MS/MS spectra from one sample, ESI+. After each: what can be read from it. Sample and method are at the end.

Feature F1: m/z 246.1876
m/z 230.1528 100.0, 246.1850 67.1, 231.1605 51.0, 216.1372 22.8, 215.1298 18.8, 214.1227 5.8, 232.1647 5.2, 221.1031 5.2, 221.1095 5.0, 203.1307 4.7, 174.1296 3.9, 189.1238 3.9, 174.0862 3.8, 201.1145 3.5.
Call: Ion C16H24NO+, likely [M+H]+ of C16H23NO; structure open. (p = 0.90). Retention 389 s.
Peak assignments: 216.1372 C14H18NO+ loss of C2H6; 230.1528 C15H20NO+ loss of CH4; 246.1850 C16H24NO+ (precursor)
Structure candidates for C16H23NO [M+H]+, most likely first: 33% 5,7-ditert-butyl-2-methyl-1,3-benzoxazole, Cc1nc2cc(C(C)(C)C)cc(C(C)(C)C)c2o1; 4% 6,8-ditert-butyl-2H-pyrano[2,3-c]pyridine, CC(C)(C)c1cc2c(c(C(C)(C)C)n1)OCC=C2; 63% not listed

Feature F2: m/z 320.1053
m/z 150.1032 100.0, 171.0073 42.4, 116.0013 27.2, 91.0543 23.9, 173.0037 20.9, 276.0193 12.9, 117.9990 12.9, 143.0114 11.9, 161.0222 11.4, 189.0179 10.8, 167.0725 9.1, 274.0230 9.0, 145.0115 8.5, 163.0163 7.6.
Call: [M+H]+ of C13H14ClN7O: Benzamil, N=C(NCc1ccccc1)NC(=O)c1nc(Cl)c(N)nc1N. Likely class: Diazines. (p = 1.00). Retention 215 s.
Peak assignments: 91.0543 C7H7+ benzyl/tropylium; 116.0013 C3H3ClN3+; 143.0114 C4H4ClN4+ (*c1nc(Cl)c(N)nc1N); 150.1032 C8H12N3+ (*NC(=N)NCc1ccccc1); 161.0222 C4H6ClN4O+; 171.0073 C5H4ClN4O+ (*C(=O)c1nc(Cl)c(N)nc1N)
Structure candidates for C13H14ClN7O [M+H]+, most likely first: 100% Benzamil, N=C(NCc1ccccc1)NC(=O)c1nc(Cl)c(N)nc1N; 0% not listed

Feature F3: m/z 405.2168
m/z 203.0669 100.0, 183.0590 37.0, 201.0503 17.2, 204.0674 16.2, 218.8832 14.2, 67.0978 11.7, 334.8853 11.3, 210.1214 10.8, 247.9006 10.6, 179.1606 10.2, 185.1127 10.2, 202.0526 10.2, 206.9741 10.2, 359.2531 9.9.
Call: [M+H]+ of C26H26F2N2: flunarizine, Fc1ccc(C(c2ccc(F)cc2)N2CCN(CC=Cc3ccccc3)CC2)cc1. Likely class: Benzene and substituted derivatives. (p = 1.00). Retention 294 s.
Peak assignments: 183.0590 C13H8F+; 185.1127 C11H15F2+; 201.0503 C13H7F2+; 203.0669 C13H9F2+ (*C(c1ccc(F)cc1)c1ccc(F)cc1)
Structure candidates for C26H26F2N2 [M+H]+, most likely first: 100% flunarizine, Fc1ccc(C(c2ccc(F)cc2)N2CCN(CC=Cc3ccccc3)CC2)cc1; 0% not listed

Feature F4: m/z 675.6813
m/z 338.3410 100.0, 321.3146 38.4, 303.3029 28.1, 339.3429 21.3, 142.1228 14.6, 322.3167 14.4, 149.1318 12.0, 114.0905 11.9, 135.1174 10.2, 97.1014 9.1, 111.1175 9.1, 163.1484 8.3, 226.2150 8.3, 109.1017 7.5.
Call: The ion is C44H87N2O2+. (p = 0.97). Retention 493 s.
Peak assignments: 97.1014 C7H13+; 109.1017 C8H13+; 111.1175 C8H15+; 114.0905 C6H12NO+; 135.1174 C10H15+; 142.1228 C8H16NO+; 149.1318 C11H17+; 163.1484 C12H19+; 226.2150 C14H28NO+; 321.3146 C22H41O+; 338.3410 C22H44NO+

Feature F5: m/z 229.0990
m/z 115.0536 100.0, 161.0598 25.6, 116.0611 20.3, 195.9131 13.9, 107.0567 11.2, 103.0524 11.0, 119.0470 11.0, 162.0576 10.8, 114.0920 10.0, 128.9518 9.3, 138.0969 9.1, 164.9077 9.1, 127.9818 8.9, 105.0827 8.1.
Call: The ion is C13H13N2O2+. Likely class: Cinnamic acids and derivatives. (p = 1.00). Retention 172 s.
Peak assignments: 103.0524 C8H7+; 115.0536 C9H7+; 119.0470 C8H7O+; 161.0598 C10H9O2+ loss of C3H4N2

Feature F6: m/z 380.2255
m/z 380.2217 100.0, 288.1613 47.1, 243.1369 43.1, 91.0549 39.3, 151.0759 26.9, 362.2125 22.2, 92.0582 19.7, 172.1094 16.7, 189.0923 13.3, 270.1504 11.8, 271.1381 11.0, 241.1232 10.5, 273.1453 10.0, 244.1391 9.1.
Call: [M+H]+ of C24H29NO3: donepezil, COc1cc2c(cc1OC)C(=O)C(CC1CCN(Cc3ccccc3)CC1)C2. (p = 0.99). Retention 228 s.
Peak assignments: 91.0549 C7H7+ benzyl/tropylium; 151.0759 C9H11O2+; 189.0923 C12H13O2+; 241.1232 C16H17O2+; 243.1369 C16H19O2+; 270.1504 C17H20NO2+; 273.1453 C17H21O3+; 288.1613 C17H22NO3+ (*N1CCC(CC2Cc3cc(OC)c(OC)cc3C2=O)CC1); 362.2125 C24H28NO2+ loss of H2O; 380.2217 C24H30NO3+ (precursor)
Structure candidates for C24H29NO3 [M+H]+, most likely first: 99% donepezil, COc1cc2c(cc1OC)C(=O)C(CC1CCN(Cc3ccccc3)CC1)C2; 1% not listed

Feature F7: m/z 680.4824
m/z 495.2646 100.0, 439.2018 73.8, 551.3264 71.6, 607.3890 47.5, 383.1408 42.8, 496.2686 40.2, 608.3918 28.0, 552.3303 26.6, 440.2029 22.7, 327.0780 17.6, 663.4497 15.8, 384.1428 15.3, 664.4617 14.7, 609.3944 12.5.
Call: The ion is C42H67NO4P+. Likely class: Organic phosphoric acids and derivatives. (p = 0.94). Retention 452 s.
Peak assignments: 383.1408 C22H24O4P+; 439.2018 C26H32O4P+; 495.2646 C30H40O4P+; 551.3264 C34H48O4P+; 607.3890 C38H56O4P+ loss of C4H11N; 608.3918 C37H55NO4P+ loss of C5H12; 663.4497 C42H64O4P+ loss of NH3

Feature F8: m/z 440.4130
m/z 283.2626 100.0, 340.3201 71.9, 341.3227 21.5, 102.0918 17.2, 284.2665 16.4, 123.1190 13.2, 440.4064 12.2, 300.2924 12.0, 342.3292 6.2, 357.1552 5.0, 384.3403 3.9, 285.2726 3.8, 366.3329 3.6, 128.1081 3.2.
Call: Ion C27H54NO3+, likely [M+H]+ of C27H53NO3; structure open. (p = 0.94). Retention 359 s.
Peak assignments: 102.0918 C5H12NO+; 283.2626 C18H35O2+; 300.2924 C18H38NO2+; 340.3201 C21H42NO2+; 440.4064 C27H54NO3+ (precursor)
Structure candidates for C27H53NO3 [M+H]+, most likely first: 21% CCCCCCCCCCCCCCCC(=O)OCCN1C(C)(C)CC(O)CC1(C)C (in silico); 79% not listed

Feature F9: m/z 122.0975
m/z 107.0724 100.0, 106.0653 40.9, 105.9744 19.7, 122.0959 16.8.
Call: Ion C8H12N+, likely [M+H]+ of C8H11N; structure open. (p = 0.93). Retention 497 s.
Peak assignments: 106.0653 C7H8N+ loss of CH4; 122.0959 C8H12N+ (precursor)
Structure candidates for C8H11N [M+H]+, most likely first: 36% N,N-Dimethylaniline, CN(C)c1ccccc1; 13% 3,5-Xylidine, Cc1cc(C)cc(N)c1; 8% 2,4-Dimethylaniline, Cc1ccc(N)c(C)c1; 6% 2,4,6-Trimethylpyridine, Cc1cc(C)nc(C)c1; 37% not listed

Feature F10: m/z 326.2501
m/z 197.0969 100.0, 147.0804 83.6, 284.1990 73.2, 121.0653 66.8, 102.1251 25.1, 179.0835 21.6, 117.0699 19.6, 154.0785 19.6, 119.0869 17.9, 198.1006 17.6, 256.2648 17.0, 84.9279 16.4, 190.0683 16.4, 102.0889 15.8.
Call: [M+H]+ of C22H31NO: tolterodine, Cc1ccc(O)c(C(CCN(C(C)C)C(C)C)c2ccccc2)c1. Likely class: Benzene and substituted derivatives. (p = 0.95). Retention 251 s.
Peak assignments: 117.0699 C9H9+; 119.0869 C9H11+; 121.0653 C8H9O+; 147.0804 C10H11O+; 179.0835 C14H11+; 197.0969 C14H13O+ (*C(c1ccccc1)c1cc(C)ccc1O); 284.1990 C19H26NO+ loss of C3H6
Structure candidates for C22H31NO [M+H]+, most likely first: 95% tolterodine, Cc1ccc(O)c(C(CCN(C(C)C)C(C)C)c2ccccc2)c1; 5% not listed

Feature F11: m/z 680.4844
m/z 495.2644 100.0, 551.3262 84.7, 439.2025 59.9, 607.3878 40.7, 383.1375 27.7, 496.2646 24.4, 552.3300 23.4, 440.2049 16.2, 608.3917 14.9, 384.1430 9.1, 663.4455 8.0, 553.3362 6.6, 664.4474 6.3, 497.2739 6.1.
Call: The ion is C42H67NO4P+. Likely class: Organic phosphoric acids and derivatives. (p = 0.94). Retention 472 s.
Peak assignments: 383.1375 C22H24O4P+; 439.2025 C26H32O4P+; 495.2644 C30H40O4P+; 496.2646 C29H39NO4P+; 551.3262 C34H48O4P+; 607.3878 C38H56O4P+ loss of C4H11N; 663.4455 C42H64O4P+ loss of NH3; 664.4474 C41H63NO4P+ loss of CH4

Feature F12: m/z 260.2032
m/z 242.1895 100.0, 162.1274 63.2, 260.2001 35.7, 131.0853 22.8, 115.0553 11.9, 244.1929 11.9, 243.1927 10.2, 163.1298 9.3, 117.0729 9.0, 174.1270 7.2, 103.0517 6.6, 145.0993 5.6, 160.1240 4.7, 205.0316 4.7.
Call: [M+H]+ of C17H25NO: Vesamicol, OC1CCCCC1N1CCC(c2ccccc2)CC1. Likely class: Piperidines. (p = 0.96). Retention 204 s.
Peak assignments: 115.0553 C9H7+; 131.0853 C10H11+; 145.0993 C11H13+; 162.1274 C11H16N+ (*N1CCC(c2ccccc2)CC1); 174.1270 C12H16N+ loss of C5H10O; 242.1895 C17H24N+ loss of H2O; 260.2001 C17H26NO+ (precursor)
Structure candidates for C17H25NO [M+H]+, most likely first: 96% Vesamicol, OC1CCCCC1N1CCC(c2ccccc2)CC1; 4% not listed

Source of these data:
Mass spectrometer: maXis
This injection: extract: methanol; run type: standard; dose: 10 µM
Project: NIH Pharmacologically Active Library
Accession: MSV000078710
